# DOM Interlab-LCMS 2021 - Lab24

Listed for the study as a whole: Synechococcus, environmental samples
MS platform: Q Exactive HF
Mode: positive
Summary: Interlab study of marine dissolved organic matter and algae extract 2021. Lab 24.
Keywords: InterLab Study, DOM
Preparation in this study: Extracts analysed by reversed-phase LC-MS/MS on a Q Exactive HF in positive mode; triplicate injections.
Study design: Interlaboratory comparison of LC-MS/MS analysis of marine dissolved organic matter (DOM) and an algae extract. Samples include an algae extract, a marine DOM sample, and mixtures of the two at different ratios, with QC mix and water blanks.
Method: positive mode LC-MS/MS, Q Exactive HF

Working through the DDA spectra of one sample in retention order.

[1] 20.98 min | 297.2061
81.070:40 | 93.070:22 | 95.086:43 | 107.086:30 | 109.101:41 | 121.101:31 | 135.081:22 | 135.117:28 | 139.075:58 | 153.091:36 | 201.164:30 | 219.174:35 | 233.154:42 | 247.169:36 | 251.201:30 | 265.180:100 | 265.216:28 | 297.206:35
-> Ion formula C17H29O4+; adduct and structure open. (p = 0.99).
Peaks:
- m/z 81.070 C6H9+
- m/z 93.070 C7H9+
- m/z 95.086 C7H11+
- m/z 107.086 C8H11+
- m/z 109.101 C8H13+
- m/z 121.101 C9H13+
- m/z 135.081 C9H11O+
- m/z 135.117 C10H15+
- m/z 139.075 C8H11O2+
- m/z 153.091 C9H13O2+
- m/z 201.164 C15H21+ (loss of C2H8O4)
- m/z 219.174 C15H23O+ (loss of C2H6O3)
- m/z 233.154 C15H21O2+ (loss of C2H8O2)
- m/z 247.169 C16H23O2+ (loss of CH6O2)
- m/z 251.201 C16H27O2+ (loss of CH2O2)
- m/z 265.180 C16H25O3+ (loss of CH4O)
- m/z 297.206 precursor

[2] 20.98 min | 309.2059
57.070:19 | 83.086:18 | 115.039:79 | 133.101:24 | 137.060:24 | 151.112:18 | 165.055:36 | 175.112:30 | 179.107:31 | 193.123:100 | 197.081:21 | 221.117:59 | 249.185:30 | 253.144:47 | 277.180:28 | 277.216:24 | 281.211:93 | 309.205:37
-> Ion formula C18H29O4+; adduct and structure open. (p = 1.00).
Peaks:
- m/z 57.070 C4H9+
- m/z 83.086 C6H11+
- m/z 115.039 C5H7O3+
- m/z 133.101 C10H13+
- m/z 137.060 C8H9O2+
- m/z 151.112 C10H15O+
- m/z 165.055 C9H9O3+
- m/z 175.112 C12H15O+
- m/z 179.107 C11H15O2+
- m/z 193.123 C12H17O2+
- m/z 197.081 C10H13O4+
- m/z 221.117 C13H17O3+ (loss of C5H12O)
- m/z 249.185 C16H25O2+ (loss of C2H4O2)
- m/z 253.144 C14H21O4+ (loss of C4H8)
- m/z 277.180 C17H25O3+ (loss of CH4O)
- m/z 281.211 C17H29O3+ (loss of CO)
- m/z 309.205 precursor

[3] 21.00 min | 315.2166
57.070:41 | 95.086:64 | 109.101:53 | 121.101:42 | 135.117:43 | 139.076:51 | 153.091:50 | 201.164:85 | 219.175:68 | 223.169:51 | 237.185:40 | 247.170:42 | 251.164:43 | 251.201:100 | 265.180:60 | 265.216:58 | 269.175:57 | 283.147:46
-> C17H31O5+; most likely C17H30O5 as [M+H]+. No structure assigned. (p = 0.91).
Peaks:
- m/z 57.070 C4H9+
- m/z 95.086 C7H11+
- m/z 109.101 C8H13+
- m/z 121.101 C9H13+
- m/z 135.117 C10H15+
- m/z 139.076 C8H11O2+
- m/z 153.091 C9H13O2+
- m/z 201.164 C15H21+
- m/z 219.175 C15H23O+ (loss of C2H8O4)
- m/z 223.169 C14H23O2+ (loss of C3H8O3)
- m/z 237.185 C15H25O2+ (loss of C2H6O3)
- m/z 247.170 C16H23O2+ (loss of CH8O3)
- m/z 251.164 C15H23O3+ (loss of C2H8O2)
- m/z 251.201 C16H27O2+ (loss of CH2O2 + H2O)
- m/z 265.180 C16H25O3+ (loss of CH6O2)
- m/z 269.175 C15H25O4+ (loss of C2H6O)

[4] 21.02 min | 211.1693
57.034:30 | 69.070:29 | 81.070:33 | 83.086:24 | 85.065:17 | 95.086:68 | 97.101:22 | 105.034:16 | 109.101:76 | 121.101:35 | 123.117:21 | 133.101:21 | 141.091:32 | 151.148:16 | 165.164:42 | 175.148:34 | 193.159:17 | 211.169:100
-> Ion formula C13H23O2+; adduct and structure open. (p = 1.00).
Peaks:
- m/z 57.034 C3H5O+
- m/z 69.070 C5H9+
- m/z 81.070 C6H9+
- m/z 83.086 C6H11+
- m/z 85.065 C5H9O+
- m/z 95.086 C7H11+
- m/z 97.101 C7H13+
- m/z 109.101 C8H13+
- m/z 121.101 C9H13+ (loss of C4H10O2)
- m/z 123.117 C9H15+ (loss of C4H8O2)
- m/z 133.101 C10H13+ (loss of C3H10O2)
- m/z 141.091 C8H13O2+ (loss of C5H10)
- m/z 151.148 C11H19+ (loss of C2H4O2)
- m/z 165.164 C12H21+ (loss of CH2O2)
- m/z 175.148 C13H19+ (loss of 2 H2O)
- m/z 193.159 C13H21O+ (loss of H2O)
- m/z 211.169 precursor

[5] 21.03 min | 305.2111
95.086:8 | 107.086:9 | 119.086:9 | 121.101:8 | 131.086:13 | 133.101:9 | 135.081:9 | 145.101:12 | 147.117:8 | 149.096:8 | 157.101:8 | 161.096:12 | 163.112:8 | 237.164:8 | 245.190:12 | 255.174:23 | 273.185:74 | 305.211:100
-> Ion formula C19H29O3+; adduct and structure open. (p = 1.00).
Peaks:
- m/z 95.086 C7H11+
- m/z 107.086 C8H11+
- m/z 119.086 C9H11+
- m/z 121.101 C9H13+
- m/z 131.086 C10H11+
- m/z 133.101 C10H13+
- m/z 135.081 C9H11O+
- m/z 145.101 C11H13+
- m/z 147.117 C11H15+
- m/z 149.096 C10H13O+
- m/z 157.101 C12H13+
- m/z 161.096 C11H13O+
- m/z 163.112 C11H15O+
- m/z 237.164 C18H21+ (loss of CH8O3)
- m/z 245.190 C17H25O+ (loss of C2H4O2)
- m/z 255.174 C18H23O+ (loss of CH6O2)
- m/z 273.185 C18H25O2+ (loss of CH4O)
- m/z 305.211 precursor

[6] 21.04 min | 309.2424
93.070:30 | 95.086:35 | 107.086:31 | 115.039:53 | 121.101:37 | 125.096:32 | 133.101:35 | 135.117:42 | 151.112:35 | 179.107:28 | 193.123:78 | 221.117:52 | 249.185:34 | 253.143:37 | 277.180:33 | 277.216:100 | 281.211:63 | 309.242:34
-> Ion formula C19H33O3+; adduct and structure open. (p = 0.97).
Peaks:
- m/z 93.070 C7H9+
- m/z 95.086 C7H11+
- m/z 107.086 C8H11+
- m/z 115.039 C5H7O3+
- m/z 121.101 C9H13+
- m/z 125.096 C8H13O+
- m/z 133.101 C10H13+
- m/z 135.117 C10H15+
- m/z 151.112 C10H15O+
- m/z 179.107 C11H15O2+
- m/z 193.123 C12H17O2+
- m/z 249.185 C16H25O2+ (loss of C3H8O)
- m/z 277.216 C18H29O2+ (loss of CH4O)
- m/z 281.211 C17H29O3+ (loss of C2H4)
- m/z 309.242 precursor

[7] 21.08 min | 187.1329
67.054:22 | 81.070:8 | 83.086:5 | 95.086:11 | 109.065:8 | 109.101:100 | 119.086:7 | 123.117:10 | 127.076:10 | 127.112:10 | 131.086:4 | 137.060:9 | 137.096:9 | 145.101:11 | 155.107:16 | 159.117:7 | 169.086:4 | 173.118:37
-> Ion formula C10H19O3+; adduct and structure open. (p = 1.00).
Peaks:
- m/z 67.054 C5H7+
- m/z 81.070 C6H9+
- m/z 83.086 C6H11+
- m/z 95.086 C7H11+ (loss of C3H8O3)
- m/z 109.065 C7H9O+ (loss of C3H10O2)
- m/z 109.101 C8H13+ (loss of C2H6O3)
- m/z 119.086 C9H11+ (loss of CH8O3)
- m/z 123.117 C9H15+ (loss of CH2O2 + H2O)
- m/z 127.076 C7H11O2+ (loss of C3H8O)
- m/z 127.112 C8H15O+ (loss of C2H4O2)
- m/z 137.096 C9H13O+ (loss of CH6O2)
- m/z 155.107 C9H15O2+ (loss of CH4O)
- m/z 173.118 C9H17O3+ (loss of CH2)

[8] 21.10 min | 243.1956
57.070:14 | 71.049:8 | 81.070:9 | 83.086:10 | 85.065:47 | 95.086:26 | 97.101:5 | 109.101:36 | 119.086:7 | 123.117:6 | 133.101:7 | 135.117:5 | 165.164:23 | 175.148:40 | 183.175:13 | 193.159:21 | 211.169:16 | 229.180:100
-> Ion formula C14H27O3+; adduct and structure open. (p = 1.00).
Peaks:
- m/z 57.070 C4H9+
- m/z 71.049 C4H7O+
- m/z 81.070 C6H9+
- m/z 83.086 C6H11+
- m/z 85.065 C5H9O+
- m/z 95.086 C7H11+
- m/z 97.101 C7H13+
- m/z 109.101 C8H13+
- m/z 119.086 C9H11+
- m/z 123.117 C9H15+
- m/z 133.101 C10H13+
- m/z 165.164 C12H21+ (loss of C2H6O3)
- m/z 175.148 C13H19+ (loss of CH8O3)
- m/z 183.175 C12H23O+ (loss of C2H4O2)
- m/z 193.159 C13H21O+ (loss of CH6O2)
- m/z 211.169 C13H23O2+ (loss of CH4O)
- m/z 229.180 C13H25O3+ (loss of CH2)

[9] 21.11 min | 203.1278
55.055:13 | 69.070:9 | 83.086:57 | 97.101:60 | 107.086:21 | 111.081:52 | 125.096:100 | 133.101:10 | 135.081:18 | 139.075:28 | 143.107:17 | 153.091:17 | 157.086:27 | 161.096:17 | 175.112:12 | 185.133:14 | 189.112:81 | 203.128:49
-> Ion formula C10H19O4+; adduct and structure open. (p = 1.00).
Peaks:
- m/z 55.055 C4H7+
- m/z 69.070 C5H9+
- m/z 83.086 C6H11+
- m/z 97.101 C7H13+
- m/z 107.086 C8H11+ (loss of C2H8O4)
- m/z 111.081 C7H11O+ (loss of C3H8O3)
- m/z 125.096 C8H13O+ (loss of C2H6O3)
- m/z 135.081 C9H11O+ (loss of CH8O3)
- m/z 139.075 C8H11O2+ (loss of C2H8O2)
- m/z 143.107 C8H15O2+ (loss of C2H4O2)
- m/z 153.091 C9H13O2+ (loss of CH6O2)
- m/z 157.086 C8H13O3+ (loss of C2H6O)
- m/z 189.112 C9H17O4+ (loss of CH2)
- m/z 203.128 precursor

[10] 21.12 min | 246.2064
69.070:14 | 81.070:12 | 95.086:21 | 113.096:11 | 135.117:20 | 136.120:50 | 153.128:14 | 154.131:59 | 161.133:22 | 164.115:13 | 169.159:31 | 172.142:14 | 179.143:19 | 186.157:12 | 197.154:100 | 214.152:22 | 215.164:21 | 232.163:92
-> C13H28NO3+; most likely C13H24O3 as [M+NH4]+. No structure assigned. (p = 0.98).
Peaks:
- m/z 69.070 C5H9+
- m/z 81.070 C6H9+
- m/z 95.086 C7H11+
- m/z 113.096 C7H13O+
- m/z 135.117 C10H15+
- m/z 153.128 C10H17O+ (loss of C3H11NO2)
- m/z 161.133 C12H17+ (loss of CH11NO3)
- m/z 169.159 C11H21O+ (loss of C2H7NO2)
- m/z 179.143 C12H19O+ (loss of CH9NO2)
- m/z 197.154 C12H21O2+ (loss of CH7NO)
- m/z 215.164 C12H23O3+ (loss of CH5N)

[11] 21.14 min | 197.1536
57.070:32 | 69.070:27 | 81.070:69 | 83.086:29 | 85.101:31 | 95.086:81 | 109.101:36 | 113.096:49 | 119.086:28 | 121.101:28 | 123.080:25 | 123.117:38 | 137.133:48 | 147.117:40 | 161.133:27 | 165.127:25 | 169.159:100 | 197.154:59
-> Ion formula C12H21O2+; adduct and structure open. (p = 1.00) Possibly an in-source product of 10.
Peaks:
- m/z 57.070 C4H9+
- m/z 69.070 C5H9+
- m/z 81.070 C6H9+
- m/z 83.086 C6H11+
- m/z 85.101 C6H13+
- m/z 95.086 C7H11+
- m/z 109.101 C8H13+ (loss of C4H8O2)
- m/z 113.096 C7H13O+ (loss of C5H8O)
- m/z 119.086 C9H11+ (loss of C3H10O2)
- m/z 121.101 C9H13+ (loss of C3H8O2)
- m/z 123.080 C8H11O+ (loss of C4H10O)
- m/z 123.117 C9H15+ (loss of C3H6O2)
- m/z 137.133 C10H17+ (loss of C2H4O2)
- m/z 147.117 C11H15+ (loss of CH6O2)
- m/z 161.133 C12H17+ (loss of 2 H2O)
- m/z 165.127 C11H17O+ (loss of CH4O)
- m/z 169.159 C11H21O+ (loss of CO)
- m/z 197.154 precursor

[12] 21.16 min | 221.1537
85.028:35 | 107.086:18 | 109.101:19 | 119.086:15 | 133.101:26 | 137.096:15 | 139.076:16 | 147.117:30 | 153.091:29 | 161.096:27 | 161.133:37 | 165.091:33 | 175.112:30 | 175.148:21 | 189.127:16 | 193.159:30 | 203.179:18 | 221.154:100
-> Ion formula C14H21O2+; adduct and structure open. (p = 1.00).
Peaks:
- m/z 85.028 C4H5O2+
- m/z 107.086 C8H11+
- m/z 109.101 C8H13+
- m/z 119.086 C9H11+
- m/z 133.101 C10H13+ (loss of C4H8O2)
- m/z 137.096 C9H13O+ (loss of C5H8O)
- m/z 139.076 C8H11O2+ (loss of C6H10)
- m/z 147.117 C11H15+ (loss of C3H6O2)
- m/z 153.091 C9H13O2+ (loss of C5H8)
- m/z 161.096 C11H13O+ (loss of C3H8O)
- m/z 161.133 C12H17+ (loss of C2H4O2)
- m/z 165.091 C10H13O2+ (loss of C4H8)
- m/z 175.112 C12H15O+ (loss of C2H6O)
- m/z 175.148 C13H19+ (loss of CH2O2)
- m/z 189.127 C13H17O+ (loss of CH4O)
- m/z 193.159 C13H21O+ (loss of CO)
- m/z 221.154 precursor

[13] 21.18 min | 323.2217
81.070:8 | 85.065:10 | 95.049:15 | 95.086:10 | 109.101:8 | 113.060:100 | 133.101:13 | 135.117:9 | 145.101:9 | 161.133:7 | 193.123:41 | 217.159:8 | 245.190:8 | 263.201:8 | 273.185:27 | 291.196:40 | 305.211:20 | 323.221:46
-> Ion formula C19H31O4+; adduct and structure open. (p = 0.99).
Peaks:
- m/z 81.070 C6H9+
- m/z 85.065 C5H9O+
- m/z 95.049 C6H7O+
- m/z 95.086 C7H11+
- m/z 109.101 C8H13+
- m/z 113.060 C6H9O2+
- m/z 133.101 C10H13+
- m/z 135.117 C10H15+
- m/z 145.101 C11H13+
- m/z 161.133 C12H17+
- m/z 193.123 C12H17O2+
- m/z 217.159 C15H21O+
- m/z 245.190 C17H25O+ (loss of C2H6O3)
- m/z 263.201 C17H27O2+ (loss of C2H4O2)
- m/z 273.185 C18H25O2+ (loss of CH6O2)
- m/z 291.196 C18H27O3+ (loss of CH4O)
- m/z 305.211 C19H29O3+ (loss of H2O)
- m/z 323.221 precursor

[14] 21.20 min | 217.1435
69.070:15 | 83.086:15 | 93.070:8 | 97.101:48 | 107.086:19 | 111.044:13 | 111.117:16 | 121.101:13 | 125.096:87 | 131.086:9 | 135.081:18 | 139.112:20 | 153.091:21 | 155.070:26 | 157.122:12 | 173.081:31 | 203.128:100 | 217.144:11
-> C11H21O4+; most likely C11H20O4 as [M+H]+. No structure assigned. (p = 0.96).
Peaks:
- m/z 69.070 C5H9+
- m/z 83.086 C6H11+
- m/z 93.070 C7H9+
- m/z 97.101 C7H13+
- m/z 107.086 C8H11+
- m/z 111.044 C6H7O2+
- m/z 111.117 C8H15+
- m/z 121.101 C9H13+ (loss of C2H8O4)
- m/z 125.096 C8H13O+ (loss of C3H8O3)
- m/z 131.086 C10H11+ (loss of CH10O4)
- m/z 135.081 C9H11O+ (loss of C2H10O3)
- m/z 139.112 C9H15O+ (loss of C2H6O3)
- m/z 153.091 C9H13O2+ (loss of C2H8O2)
- m/z 155.070 C8H11O3+ (loss of C3H10O)
- m/z 157.122 C9H17O2+ (loss of C2H4O2)
- m/z 173.081 C8H13O4+ (loss of C3H8)
- m/z 203.128 C10H19O4+ (loss of CH2)
- m/z 217.144 precursor

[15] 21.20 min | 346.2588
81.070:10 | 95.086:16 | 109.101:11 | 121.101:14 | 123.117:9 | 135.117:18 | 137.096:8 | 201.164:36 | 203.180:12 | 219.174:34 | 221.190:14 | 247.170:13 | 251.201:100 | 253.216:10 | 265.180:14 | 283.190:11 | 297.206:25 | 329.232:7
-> Ion formula C18H36NO5+; adduct and structure open. (p = 1.00).
Peaks:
- m/z 81.070 C6H9+
- m/z 95.086 C7H11+
- m/z 109.101 C8H13+
- m/z 121.101 C9H13+
- m/z 123.117 C9H15+
- m/z 135.117 C10H15+
- m/z 137.096 C9H13O+
- m/z 201.164 C15H21+
- m/z 203.180 C15H23+
- m/z 219.174 C15H23O+
- m/z 221.190 C15H25O+
- m/z 247.170 C16H23O2+ (loss of C2H13NO3)
- m/z 251.201 C16H27O2+ (loss of C2H9NO3)
- m/z 253.216 C16H29O2+ (loss of C2H7NO3)
- m/z 265.180 C16H25O3+ (loss of C2H11NO2)
- m/z 283.190 C16H27O4+ (loss of C2H9NO)
- m/z 297.206 C17H29O4+ (loss of CH7NO)
- m/z 329.232 C18H33O5+ (loss of NH3)

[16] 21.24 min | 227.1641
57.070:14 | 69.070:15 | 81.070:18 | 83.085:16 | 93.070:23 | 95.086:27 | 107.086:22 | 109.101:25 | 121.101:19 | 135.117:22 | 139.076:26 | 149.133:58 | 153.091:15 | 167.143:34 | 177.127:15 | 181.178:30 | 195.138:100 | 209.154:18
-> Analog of Methyl jasmonate (CCC=CCC1C(=O)CCC1CC(=O)OC); mass difference +2.0157, +H2. Ion C13H23O3+, neutral C13H22O3. Suggests two more hydrogens (a reduced form). The formula is firmer than the structure.
Peaks:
- m/z 57.070 C4H9+
- m/z 69.070 C5H9+
- m/z 81.070 C6H9+
- m/z 83.085 C6H11+
- m/z 93.070 C7H9+
- m/z 95.086 C7H11+
- m/z 107.086 C8H11+
- m/z 109.101 C8H13+
- m/z 121.101 C9H13+
- m/z 135.117 C10H15+ (loss of C3H8O3)
- m/z 139.076 C8H11O2+ (loss of C5H12O)
- m/z 149.133 C11H17+ (loss of C2H6O3)
- m/z 153.091 C9H13O2+ (loss of C4H10O)
- m/z 167.143 C11H19O+ (loss of C2H4O2)
- m/z 177.127 C12H17O+ (loss of CH6O2)
- m/z 195.138 C12H19O2+ (loss of CH4O)
- m/z 209.154 C13H21O2+ (loss of H2O)

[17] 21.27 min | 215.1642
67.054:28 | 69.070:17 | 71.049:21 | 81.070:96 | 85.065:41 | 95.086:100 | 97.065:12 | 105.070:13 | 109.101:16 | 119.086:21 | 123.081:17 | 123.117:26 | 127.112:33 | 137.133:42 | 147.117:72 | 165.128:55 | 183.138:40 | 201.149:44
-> C12H23O3+; most likely C12H22O3 as [M+H]+. No structure assigned. (p = 0.94).
Peaks:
- m/z 67.054 C5H7+
- m/z 69.070 C5H9+
- m/z 71.049 C4H7O+
- m/z 81.070 C6H9+
- m/z 85.065 C5H9O+
- m/z 95.086 C7H11+
- m/z 97.065 C6H9O+
- m/z 105.070 C8H9+
- m/z 109.101 C8H13+
- m/z 119.086 C9H11+ (loss of C3H12O3)
- m/z 123.117 C9H15+ (loss of C3H8O3)
- m/z 127.112 C8H15O+ (loss of C4H8O2)
- m/z 137.133 C10H17+ (loss of C2H6O3)
- m/z 147.117 C11H15+ (loss of CH8O3)
- m/z 165.128 C11H17O+ (loss of CH6O2)
- m/z 183.138 C11H19O2+ (loss of CH4O)
- m/z 201.149 C11H21O3+ (loss of CH2)

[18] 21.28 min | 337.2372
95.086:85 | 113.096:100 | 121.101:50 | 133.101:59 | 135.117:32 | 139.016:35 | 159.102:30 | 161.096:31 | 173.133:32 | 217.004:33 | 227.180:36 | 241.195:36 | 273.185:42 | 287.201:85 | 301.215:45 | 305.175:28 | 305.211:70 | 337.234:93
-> Ion formula C20H33O4+; adduct and structure open. (p = 1.00).
Peaks:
- m/z 95.086 C7H11+
- m/z 113.096 C7H13O+
- m/z 121.101 C9H13+
- m/z 133.101 C10H13+
- m/z 135.117 C10H15+
- m/z 159.102 C8H15O3+
- m/z 161.096 C11H13O+
- m/z 173.133 C13H17+
- m/z 227.180 C17H23+
- m/z 241.195 C18H25+ (loss of C2H8O4)
- m/z 273.185 C18H25O2+ (loss of C2H8O2)
- m/z 287.201 C19H27O2+ (loss of CH6O2)
- m/z 305.211 C19H29O3+ (loss of CH4O)
- m/z 337.234 precursor

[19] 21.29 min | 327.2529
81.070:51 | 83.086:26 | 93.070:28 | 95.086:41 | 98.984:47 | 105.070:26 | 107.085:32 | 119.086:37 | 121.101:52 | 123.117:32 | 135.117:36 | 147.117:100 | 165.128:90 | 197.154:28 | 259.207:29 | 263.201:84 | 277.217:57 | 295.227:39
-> C19H35O4+; most likely C19H34O4 as [M+H]+. No structure assigned. Likely class: Fatty Acyls. (p = 0.76).
Peaks:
- m/z 81.070 C6H9+
- m/z 83.086 C6H11+
- m/z 93.070 C7H9+
- m/z 95.086 C7H11+
- m/z 105.070 C8H9+
- m/z 107.085 C8H11+
- m/z 119.086 C9H11+
- m/z 121.101 C9H13+
- m/z 123.117 C9H15+
- m/z 135.117 C10H15+
- m/z 147.117 C11H15+
- m/z 165.128 C11H17O+
- m/z 197.154 C12H21O2+
- m/z 263.201 C17H27O2+ (loss of C2H8O2)
- m/z 277.217 C18H29O2+ (loss of CH6O2)
- m/z 295.227 C18H31O3+ (loss of CH4O)
Structure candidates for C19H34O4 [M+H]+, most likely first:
- dimethyl heptadec-8-enedioate, COC(=O)CCCCCCC=CCCCCCCCC(=O)OC 0.20
- something else 0.80

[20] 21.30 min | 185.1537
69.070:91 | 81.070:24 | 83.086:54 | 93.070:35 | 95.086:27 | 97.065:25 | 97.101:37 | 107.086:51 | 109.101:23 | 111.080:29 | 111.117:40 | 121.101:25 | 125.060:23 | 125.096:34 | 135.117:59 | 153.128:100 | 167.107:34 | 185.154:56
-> C11H21O2+; most likely C11H20O2 as [M+H]+. No structure assigned. (p = 0.90).
Peaks:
- m/z 69.070 C5H9+
- m/z 81.070 C6H9+
- m/z 83.086 C6H11+
- m/z 93.070 C7H9+ (loss of C4H12O2)
- m/z 95.086 C7H11+ (loss of C4H10O2)
- m/z 97.065 C6H9O+ (loss of C5H12O)
- m/z 97.101 C7H13+ (loss of C4H8O2)
- m/z 107.086 C8H11+ (loss of C3H10O2)
- m/z 109.101 C8H13+ (loss of C3H8O2)
- m/z 111.080 C7H11O+ (loss of C4H10O)
- m/z 111.117 C8H15+ (loss of C3H6O2)
- m/z 121.101 C9H13+ (loss of C2H8O2)
- m/z 125.096 C8H13O+ (loss of C3H8O)
- m/z 135.117 C10H15+ (loss of CH6O2)
- m/z 153.128 C10H17O+ (loss of CH4O)
- m/z 185.154 precursor

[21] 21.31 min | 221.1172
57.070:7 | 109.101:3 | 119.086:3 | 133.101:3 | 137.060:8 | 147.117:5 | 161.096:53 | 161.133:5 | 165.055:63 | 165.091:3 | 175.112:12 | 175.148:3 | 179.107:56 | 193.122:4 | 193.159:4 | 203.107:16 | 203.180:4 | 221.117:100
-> Ion formula C13H17O3+; adduct and structure open. (p = 1.00).
Peaks:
- m/z 57.070 C4H9+
- m/z 109.101 C8H13+
- m/z 119.086 C9H11+
- m/z 133.101 C10H13+ (loss of C3H4O3)
- m/z 137.060 C8H9O2+ (loss of C5H8O)
- m/z 147.117 C11H15+ (loss of C2H2O3)
- m/z 161.096 C11H13O+ (loss of C2H4O2)
- m/z 165.055 C9H9O3+ (loss of C4H8)
- m/z 165.091 C10H13O2+ (loss of C3H4O)
- m/z 175.112 C12H15O+ (loss of CH2O2)
- m/z 179.107 C11H15O2+ (loss of C2H2O)
- m/z 193.122 C12H17O2+ (loss of CO)
- m/z 203.107 C13H15O2+ (loss of H2O)
- m/z 221.117 precursor

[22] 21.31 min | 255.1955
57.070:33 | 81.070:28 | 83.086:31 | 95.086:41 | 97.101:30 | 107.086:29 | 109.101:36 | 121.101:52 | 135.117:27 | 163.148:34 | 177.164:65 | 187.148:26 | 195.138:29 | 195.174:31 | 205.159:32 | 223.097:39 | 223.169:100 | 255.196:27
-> Ion formula C15H27O3+; adduct and structure open. (p = 1.00).
Peaks:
- m/z 57.070 C4H9+
- m/z 81.070 C6H9+
- m/z 83.086 C6H11+
- m/z 95.086 C7H11+
- m/z 97.101 C7H13+
- m/z 107.086 C8H11+
- m/z 109.101 C8H13+
- m/z 121.101 C9H13+
- m/z 135.117 C10H15+
- m/z 163.148 C12H19+ (loss of C3H8O3)
- m/z 177.164 C13H21+ (loss of C2H6O3)
- m/z 187.148 C14H19+ (loss of CH8O3)
- m/z 195.138 C12H19O2+ (loss of C3H8O)
- m/z 195.174 C13H23O+ (loss of C2H4O2)
- m/z 205.159 C14H21O+ (loss of CH6O2)
- m/z 223.169 C14H23O2+ (loss of CH4O)
- m/z 255.196 precursor

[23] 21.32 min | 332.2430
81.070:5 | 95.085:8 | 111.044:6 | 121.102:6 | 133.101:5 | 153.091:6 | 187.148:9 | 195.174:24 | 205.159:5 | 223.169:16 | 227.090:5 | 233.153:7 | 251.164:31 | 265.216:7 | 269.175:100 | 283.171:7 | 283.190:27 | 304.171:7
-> C17H34NO5+; most likely C17H30O5 as [M+NH4]+. No structure assigned. (p = 0.94).
Peaks:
- m/z 81.070 C6H9+
- m/z 95.085 C7H11+
- m/z 111.044 C6H7O2+
- m/z 121.102 C9H13+
- m/z 133.101 C10H13+
- m/z 153.091 C9H13O2+
- m/z 187.148 C14H19+
- m/z 195.174 C13H23O+
- m/z 205.159 C14H21O+
- m/z 223.169 C14H23O2+
- m/z 233.153 C15H21O2+ (loss of C2H13NO3)
- m/z 251.164 C15H23O3+ (loss of C2H11NO2)
- m/z 269.175 C15H25O4+ (loss of C2H9NO)
- m/z 283.190 C16H27O4+ (loss of CH7NO)

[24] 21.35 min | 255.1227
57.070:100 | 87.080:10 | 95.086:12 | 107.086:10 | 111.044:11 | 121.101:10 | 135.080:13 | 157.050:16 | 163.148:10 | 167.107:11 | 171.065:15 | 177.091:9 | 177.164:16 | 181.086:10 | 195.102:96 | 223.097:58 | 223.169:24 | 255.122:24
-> C13H19O5+; most likely C13H18O5 as [M+H]+. No structure assigned. (p = 0.93).
Peaks:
- m/z 57.070 C4H9+
- m/z 87.080 C5H11O+
- m/z 95.086 C7H11+
- m/z 107.086 C8H11+
- m/z 111.044 C6H7O2+
- m/z 121.101 C9H13+
- m/z 135.080 C9H11O+
- m/z 157.050 C7H9O4+ (loss of C6H10O)
- m/z 167.107 C10H15O2+ (loss of C3H4O3)
- m/z 171.065 C8H11O4+ (loss of C5H8O)
- m/z 177.091 C11H13O2+ (loss of C2H6O3)
- m/z 181.086 C10H13O3+ (loss of C3H6O2)
- m/z 195.102 C11H15O3+ (loss of C2H4O2)
- m/z 223.097 C12H15O4+ (loss of CH4O)
- m/z 255.122 precursor

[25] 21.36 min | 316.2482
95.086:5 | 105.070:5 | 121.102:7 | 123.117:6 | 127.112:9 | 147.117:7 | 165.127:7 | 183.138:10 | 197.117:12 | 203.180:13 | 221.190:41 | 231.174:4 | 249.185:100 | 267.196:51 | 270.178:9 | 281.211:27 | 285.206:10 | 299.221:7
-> Ion formula C17H34NO4+; adduct and structure open. (p = 1.00).
Peaks:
- m/z 95.086 C7H11+
- m/z 105.070 C8H9+
- m/z 121.102 C9H13+
- m/z 123.117 C9H15+
- m/z 127.112 C8H15O+
- m/z 147.117 C11H15+
- m/z 165.127 C11H17O+
- m/z 183.138 C11H19O2+
- m/z 203.180 C15H23+
- m/z 221.190 C15H25O+ (loss of C2H9NO3)
- m/z 231.174 C16H23O+ (loss of CH11NO3)
- m/z 249.185 C16H25O2+ (loss of CH9NO2)
- m/z 267.196 C16H27O3+ (loss of CH7NO)
- m/z 281.211 C17H29O3+ (loss of H2O + NH3)
- m/z 285.206 C16H29O4+ (loss of CH5N)
- m/z 299.221 C17H31O4+ (loss of NH3)

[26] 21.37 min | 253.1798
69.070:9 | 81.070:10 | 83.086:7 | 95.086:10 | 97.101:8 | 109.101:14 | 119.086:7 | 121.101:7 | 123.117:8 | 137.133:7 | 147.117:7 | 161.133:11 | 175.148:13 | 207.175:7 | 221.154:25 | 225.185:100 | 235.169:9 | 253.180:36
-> Ion formula C15H25O3+; adduct and structure open. (p = 1.00).
Peaks:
- m/z 69.070 C5H9+
- m/z 81.070 C6H9+
- m/z 83.086 C6H11+
- m/z 95.086 C7H11+
- m/z 97.101 C7H13+
- m/z 109.101 C8H13+
- m/z 119.086 C9H11+
- m/z 121.101 C9H13+
- m/z 123.117 C9H15+
- m/z 137.133 C10H17+
- m/z 147.117 C11H15+
- m/z 161.133 C12H17+ (loss of C3H8O3)
- m/z 175.148 C13H19+ (loss of C2H6O3)
- m/z 207.175 C14H23O+ (loss of CH2O2)
- m/z 221.154 C14H21O2+ (loss of CH4O)
- m/z 225.185 C14H25O2+ (loss of CO)
- m/z 235.169 C15H23O2+ (loss of H2O)
- m/z 253.180 precursor

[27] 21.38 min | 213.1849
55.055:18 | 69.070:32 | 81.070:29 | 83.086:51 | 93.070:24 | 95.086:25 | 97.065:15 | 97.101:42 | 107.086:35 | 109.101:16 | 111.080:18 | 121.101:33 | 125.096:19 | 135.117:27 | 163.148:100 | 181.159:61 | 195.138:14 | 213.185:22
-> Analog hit: 12-Hydroxy lauric acid | O=C(O)CCCCCCCCCCCO | [M+H-H2O]+ | delta +14.0157 | +CH2. That gives C13H25O2+. Reads as one more CH2 (methylated form or homolog).
Peaks:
- m/z 55.055 C4H7+
- m/z 69.070 C5H9+
- m/z 81.070 C6H9+
- m/z 83.086 C6H11+
- m/z 93.070 C7H9+
- m/z 95.086 C7H11+
- m/z 97.065 C6H9O+
- m/z 97.101 C7H13+
- m/z 107.086 C8H11+
- m/z 109.101 C8H13+
- m/z 111.080 C7H11O+
- m/z 125.096 C8H13O+ (loss of C5H12O)
- m/z 135.117 C10H15+ (loss of C3H10O2)
- m/z 163.148 C12H19+ (loss of CH6O2)
- m/z 181.159 C12H21O+ (loss of CH4O)
- m/z 213.185 precursor

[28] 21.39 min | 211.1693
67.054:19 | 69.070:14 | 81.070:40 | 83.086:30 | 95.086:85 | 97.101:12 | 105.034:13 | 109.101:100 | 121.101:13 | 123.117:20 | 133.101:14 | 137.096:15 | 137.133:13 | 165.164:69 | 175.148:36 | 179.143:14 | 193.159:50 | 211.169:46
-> Ion formula C13H23O2+; adduct and structure open. (p = 1.00).
Peaks:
- m/z 67.054 C5H7+
- m/z 69.070 C5H9+
- m/z 81.070 C6H9+
- m/z 83.086 C6H11+
- m/z 95.086 C7H11+
- m/z 97.101 C7H13+
- m/z 109.101 C8H13+
- m/z 121.101 C9H13+ (loss of C4H10O2)
- m/z 123.117 C9H15+ (loss of C4H8O2)
- m/z 133.101 C10H13+ (loss of C3H10O2)
- m/z 137.096 C9H13O+ (loss of C4H10O)
- m/z 137.133 C10H17+ (loss of C3H6O2)
- m/z 165.164 C12H21+ (loss of CH2O2)
- m/z 175.148 C13H19+ (loss of 2 H2O)
- m/z 179.143 C12H19O+ (loss of CH4O)
- m/z 193.159 C13H21O+ (loss of H2O)
- m/z 211.169 precursor

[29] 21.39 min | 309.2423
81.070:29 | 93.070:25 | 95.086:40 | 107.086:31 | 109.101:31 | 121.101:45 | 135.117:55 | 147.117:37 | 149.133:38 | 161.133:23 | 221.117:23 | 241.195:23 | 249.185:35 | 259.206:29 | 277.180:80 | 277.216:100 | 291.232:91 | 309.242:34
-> Ion formula C19H33O3+; adduct and structure open. (p = 0.99).
Peaks:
- m/z 81.070 C6H9+
- m/z 93.070 C7H9+
- m/z 95.086 C7H11+
- m/z 107.086 C8H11+
- m/z 109.101 C8H13+
- m/z 121.101 C9H13+
- m/z 135.117 C10H15+
- m/z 147.117 C11H15+
- m/z 149.133 C11H17+
- m/z 161.133 C12H17+
- m/z 241.195 C18H25+ (loss of CH8O3)
- m/z 249.185 C16H25O2+ (loss of C3H8O)
- m/z 259.206 C18H27O+ (loss of CH6O2)
- m/z 277.216 C18H29O2+ (loss of CH4O)
- m/z 291.232 C19H31O2+ (loss of H2O)
- m/z 309.242 precursor
